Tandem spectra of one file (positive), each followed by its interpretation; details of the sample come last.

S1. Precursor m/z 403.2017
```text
1. (91.054, 26) <C7H7+>
2. (112.895, 18)
3. (117.057, 21) <C8H7N+•>
4. (120.080, 6) <C8H10N+>
5. (130.065, 7) <C9H8N+>
6. (132.081, 8) <C9H10N+>
7. (144.080, 5) <C10H10N+>
8. (181.101, 12) <C14H13+>
9. (193.101, 6) <C15H13+>
10. (208.112, 100) <C15H14N+>
11. (226.122, 20) <C15H16NO+>
12. (247.930, 5)
13. (385.190, 46) <C25H25N2O2+>
14. (403.202, 13) <C25H27N2O3+ precursor>
```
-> Tentative composition C25H27N2O3+. Estimated probability 0.89. Retention time: 35 s.

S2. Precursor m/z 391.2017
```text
1. (91.054, 22) <C7H7+>
2. (115.054, 21) <C9H7+>
3. (117.057, 16) <C8H7N+•>
4. (119.073, 11) <C8H9N+•>
5. (120.081, 23) <C8H10N+>
6. (130.065, 12) <C9H8N+>
7. (144.080, 26) <C10H10N+>
8. (178.077, 9)
9. (181.101, 10) <C14H13+>
10. (193.101, 40) <C15H13+>
11. (208.112, 100) <C15H14N+>
12. (226.122, 14) <C15H16NO+>
13. (355.180, 21) <C24H23N2O+>
14. (391.200, 11) <C24H27N2O3+ precursor>
```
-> C24H27N2O3+; most likely C24H26N2O3 as [M+H]+. No structure assigned. Estimated probability 0.82. Retention time: 35 s.
Chance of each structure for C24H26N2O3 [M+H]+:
  COc1ccc(C)cc1NC(=O)C(NCC(O)c1ccccc1)c1ccccc1 25%
  O=C(O)C(Cc1ccccc1)NC(c1ccccc1)C(Cc1ccccc1)NO (in silico) 5%
  other 70%

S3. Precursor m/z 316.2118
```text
1. (81.070, 11) <C6H9+>
2. (84.081, 11) <C5H10N+>
3. (87.044, 2)
4. (95.085, 3)
5. (99.044, 4)
6. (102.091, 100) <C5H12NO+>
7. (115.039, 9) <C5H7O3+>
8. (123.117, 20) <C9H15+>
9. (128.107, 4) <C7H14NO+>
10. (159.065, 6) <C7H11O4+>
11. (176.092, 4)
12. (184.169, 2)
13. (216.123, 14) <C10H18NO4+>
14. (316.211, 60) <C16H30NO5+ precursor>
```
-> C16H30NO5+; most likely C16H29NO5 as [M+H]+. No structure assigned. Class: Fatty Acyls. Estimated probability 0.88. Retention time: 36 s.
Chance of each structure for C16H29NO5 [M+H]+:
  COC(=O)CCC(=O)OCCN1C(C)(C)CC(O)CC1(C)C 11%
  CC1(C)CC(OC(=O)CCCC(=O)O)CC(C)(C)N1CCO (in silico) 3%
  COC(=O)CCC(=O)OC1CC(C)(C)N(CCO)C(C)(C)C1 (in silico) 3%
  other 83%

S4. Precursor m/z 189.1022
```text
1. (77.038, 3)
2. (91.054, 3)
3. (95.049, 8) <C6H7O+>
4. (104.049, 7) <C7H6N+>
5. (105.044, 2)
6. (117.070, 2)
7. (118.065, 5) <C8H8N+>
8. (128.049, 30) <C9H6N+>
9. (130.065, 16) <C9H8N+>
10. (144.081, 5) <C10H10N+>
11. (146.060, 100) <C9H8NO+>
12. (156.068, 3)
13. (171.091, 36) <C11H11N2+>
14. (189.102, 55) <C11H13N2O+ precursor>
```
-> C11H13N2O+; most likely C11H12N2O as [M+H]+. No structure assigned. Estimated probability 0.78. Retention time: 36 s.

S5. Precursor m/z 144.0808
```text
1. (91.054, 6) <C7H7+>
2. (103.054, 5) <C8H7+>
3. (114.878, 4)
4. (115.054, 15) <C9H7+>
5. (117.057, 4)
6. (117.070, 18) <C9H9+>
7. (144.081, 100) <C10H10N+ precursor>
```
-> Ion formula C10H10N+; adduct and structure open. May be an in-source fragment. Estimated probability 1.00. Retention time: 36 s.

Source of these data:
Acquired on: Thermo Fusion
Material: metabolite standards
Run type: standard
Method: positive ion mode
Study: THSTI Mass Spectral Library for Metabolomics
